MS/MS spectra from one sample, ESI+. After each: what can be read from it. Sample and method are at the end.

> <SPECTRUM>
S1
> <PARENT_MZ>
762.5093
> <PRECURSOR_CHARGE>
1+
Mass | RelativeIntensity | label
97.1086 | 11 | 
123.0865 | 9 | 
125.0045 | 11 | 
171.1102 | 13 | 
176.1558 | 9 | 
177.0788 | 13 | 
184.0747 | 187 | C5H15NO4P+
185.0800 | 16 | 
213.1331 | 9 | 
301.2100 | 14 | 
319.2253 | 22 | 
320.2182 | 10 | 
335.1882 | 14 | C19H27O5+
368.2575 | 21 | 
384.2398 | 10 | 
412.2421 | 11 | 
443.7603 | 10 | 
463.2809 | 18 | C23H44O7P+
465.2986 | 25 | C23H46O7P+
466.3008 | 13 | C29H40NO4+
467.2787 | 38 | 
469.2705 | 9 | 
532.3163 | 10 | 
693.4658 | 10 | 
744.4950 | 19 | C43H71NO7P+ loss of H2O
746.5208 | 9 | 
759.5155 | 9 | 
762.5109 | 999 | C43H73NO8P+ (precursor)
Call: Precursor ion composition C43H73NO8P+; no structure assigned. Retention time: 6.0 min.

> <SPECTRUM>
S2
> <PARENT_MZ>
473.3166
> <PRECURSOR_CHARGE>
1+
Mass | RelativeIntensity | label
249.0685 | 299 | C13H14O3P+
250.0696 | 42 | 
305.1304 | 658 | C17H22O3P+ loss of C12H24
306.1334 | 106 | 
361.1926 | 999 | C21H30O3P+ loss of C8H16
362.1963 | 209 | 
417.2553 | 124 | C25H38O3P+ loss of C4H8
Call: C29H46O3P+; most likely C29H45O3P as [M+H]+. No structure assigned. Confidence 0.94. Retention time: 8.4 min.
Chance of each structure for C29H45O3P [M+H]+: CC(C)(C)c1ccc(OP(C)(=O)Oc2ccc(C(C)(C)C)cc2C(C)(C)C)c(C(C)(C)C)c1 25%; bis(2,4-ditert-butylphenyl) methyl phosphite, COP(Oc1ccc(C(C)(C)C)cc1C(C)(C)C)Oc1ccc(C(C)(C)C)cc1C(C)(C)C 14%; Cc1cc(C(C)(C)C)c(OP(O)Oc2ccc(C(C)(C)C)cc2C(C)(C)C)c(C(C)(C)C)c1 11%; other 50%

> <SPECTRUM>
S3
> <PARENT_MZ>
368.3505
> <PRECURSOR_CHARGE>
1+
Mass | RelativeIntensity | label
282.3149 | 999 | C19H40N+ loss of C4H6O2
283.3191 | 160 | 
326.3411 | 224 | C21H44NO+ loss of C2H2O
366.3746 | 44 | 
366.4064 | 52 | 
368.3487 | 45 | 
Call: Ion formula C23H46NO2+; adduct and structure open. Confidence 0.99. Retention time: 9.1 min.

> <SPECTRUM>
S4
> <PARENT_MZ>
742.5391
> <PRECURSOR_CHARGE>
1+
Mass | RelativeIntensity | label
95.0909 | 51 | 
123.1243 | 62 | 
135.1211 | 52 | 
149.1365 | 50 | 
161.1359 | 47 | 
163.1495 | 40 | C12H19+
184.0759 | 999 | C12H10NO+
185.0782 | 59 | 
263.2370 | 116 | C18H31O+
265.2519 | 145 | 
306.2852 | 43 | 
308.2947 | 81 | C20H38NO+
337.2727 | 68 | 
339.2903 | 85 | C21H39O3+
601.5206 | 834 | C39H69O4+ loss of C2H8NO4P
602.5216 | 353 | 
603.5339 | 838 | 
604.5371 | 222 | 
605.5356 | 44 | 
685.4800 | 63 | C38H70O8P+ loss of C3H7N
Call: Ion formula C41H77NO8P+; adduct and structure open. Class: Glycerophospholipids. Confidence 0.98. Retention time: 8.6 min.

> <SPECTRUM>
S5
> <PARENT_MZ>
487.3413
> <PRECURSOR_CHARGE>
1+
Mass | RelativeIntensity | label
135.1217 | 61 | 
137.1365 | 50 | 
231.1768 | 40 | C16H23O+
285.1875 | 66 | C19H25O2+
299.2010 | 45 | C20H27O2+ loss of C10H20O3
331.1939 | 65 | C20H27O4+ loss of C10H20O
353.2833 | 52 | C25H37O+ loss of C5H10O4
359.2197 | 42 | 
381.3157 | 107 | C27H41O+ loss of C3H6O4
382.3204 | 41 | 
423.3247 | 358 | C29H43O2+ loss of CH2O2 + H2O
424.3274 | 146 | 
427.3197 | 61 | C28H43O3+ loss of C2H4O2
469.3304 | 999 | C30H45O4+ loss of H2O
470.3343 | 349 | 
471.3351 | 41 | 
Call: C30H47O5+; most likely C30H46O5 as [M+H]+. No structure assigned. Confidence 0.96. Retention time: 7.1 min.

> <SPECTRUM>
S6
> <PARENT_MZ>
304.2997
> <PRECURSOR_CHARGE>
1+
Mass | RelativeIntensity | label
95.0933 | 61 | 
212.2377 | 999 | C14H30N+ loss of C7H8
213.2398 | 161 | 
214.2534 | 43 | C14H32N+ loss of C7H6
304.2989 | 485 | C21H38N+ (precursor)
Call: Ion formula C21H38N+; adduct and structure open. Class: Benzene and substituted derivatives. Confidence 0.96. Retention time: 5.9 min.

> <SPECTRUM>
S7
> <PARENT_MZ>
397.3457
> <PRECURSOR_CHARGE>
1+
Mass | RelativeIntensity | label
97.1071 | 164 | 
121.1049 | 167 | 
145.1022 | 427 | C11H13+
157.1032 | 601 | C12H13+
159.1178 | 519 | C12H15+
169.1008 | 165 | C13H13+
171.1188 | 255 | C13H15+
173.1311 | 136 | 
175.1108 | 145 | 
183.1173 | 439 | C14H15+
185.1320 | 591 | C14H17+
187.1485 | 200 | C14H19+
197.1325 | 862 | C15H17+
198.1398 | 169 | 
199.1488 | 574 | C15H19+ loss of C13H26O
211.1484 | 999 | C16H19+ loss of C12H26O
212.1519 | 136 | 
213.1644 | 517 | C16H21+ loss of C12H24O
225.1660 | 637 | C17H21+ loss of C11H24O
226.1712 | 161 | 
239.1793 | 504 | C18H23+ loss of C10H22O
251.1783 | 176 | 
253.1944 | 380 | 
337.2948 | 171 | 
377.3201 | 132 | 
379.3319 | 321 | 
380.3416 | 192 | 
397.3482 | 408 | C28H45O+ (precursor)
Call: Ion formula C28H45O+; adduct and structure open. Confidence 1.00. Retention time: 8.3 min.

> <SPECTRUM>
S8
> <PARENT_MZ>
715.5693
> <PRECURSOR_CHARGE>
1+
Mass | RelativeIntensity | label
184.0739 | 6 | C5H15NO4P+
277.2164 | 5 | C18H29O2+
423.2691 | 5 | 
545.3854 | 7 | 
713.5547 | 8 | 
715.5694 | 999 | 
Call: [M+H]+ of SM 35:2;O2, C40H79N2O6P (rule-based lipid annotation). Only the total of carbons and double bonds is known. Retention time: 9.4 min.

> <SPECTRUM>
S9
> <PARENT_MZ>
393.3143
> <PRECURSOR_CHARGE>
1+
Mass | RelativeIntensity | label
109.1069 | 176 | 
157.1042 | 209 | 
183.1190 | 301 | C14H15+
194.1071 | 221 | 
195.1227 | 413 | 
197.1339 | 465 | C15H17+ loss of C13H24O
208.1250 | 148 | C16H16+•
209.1346 | 974 | C16H17+ loss of C12H24O
211.1503 | 447 | C16H19+ loss of C12H22O
213.1260 | 275 | 
215.1435 | 227 | C15H19O+ loss of C13H22
221.1348 | 691 | C17H17+ loss of C11H24O
223.1505 | 745 | C17H19+ loss of C11H22O
224.1555 | 165 | 
227.1447 | 999 | C16H19O+ loss of C12H22
228.1443 | 152 | 
235.1474 | 237 | 
237.1618 | 340 | 
239.1450 | 494 | C17H19O+ loss of C11H22
241.1585 | 827 | C17H21O+ loss of C11H20
249.1647 | 485 | C19H21+ loss of C9H20O
251.1817 | 475 | C19H23+ loss of C9H18O
253.1561 | 160 | 
267.1757 | 843 | C19H23O+ loss of C9H18
268.1772 | 199 | 
277.1979 | 155 | C21H25+ loss of C7H16O
305.2277 | 305 | C23H29+ loss of C5H12O
375.3029 | 431 | 
Call: Best ion formula, uncertain: C28H41O+. Confidence 0.80. Retention time: 7.6 min.

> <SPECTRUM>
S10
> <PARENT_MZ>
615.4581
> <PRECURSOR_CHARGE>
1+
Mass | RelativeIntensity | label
301.2145 | 134 | C18H30NaO2+
319.2237 | 999 | C18H32NaO3+
320.2252 | 164 | 
Call: Ion formula C36H64NaO6+; adduct and structure open. Confidence 0.96. Retention time: 6.1 min.

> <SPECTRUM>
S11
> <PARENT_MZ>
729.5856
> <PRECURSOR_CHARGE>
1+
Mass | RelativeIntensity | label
133.0903 | 5 | 
184.0746 | 29 | C5H15NO4P+
294.1339 | 8 | 
337.2730 | 25 | 
338.2762 | 7 | 
339.2854 | 10 | 
372.2320 | 7 | 
391.2777 | 7 | 
477.3164 | 7 | 
729.5859 | 999 | C41H82N2O6P+ (precursor)
Call: SM 36:2;O2, C41H81N2O6P, [M+H]+; sphingomyelin by its class-specific fragments. Sum composition; the individual chains are not resolved. Retention time: 9.3 min.

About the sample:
Species: Trachymyrmex septentrionalis
Mass spectrometer: impact
Preparation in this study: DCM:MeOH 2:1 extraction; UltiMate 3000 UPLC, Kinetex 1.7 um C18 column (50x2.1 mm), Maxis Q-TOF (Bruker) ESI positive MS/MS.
Extract: dichloromethane-methanol 2:1
Treatment: Trichoderma sp. JKS1921
Project: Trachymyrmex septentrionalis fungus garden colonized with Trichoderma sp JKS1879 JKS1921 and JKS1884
Keywords: Fungus garden, Trichoderma
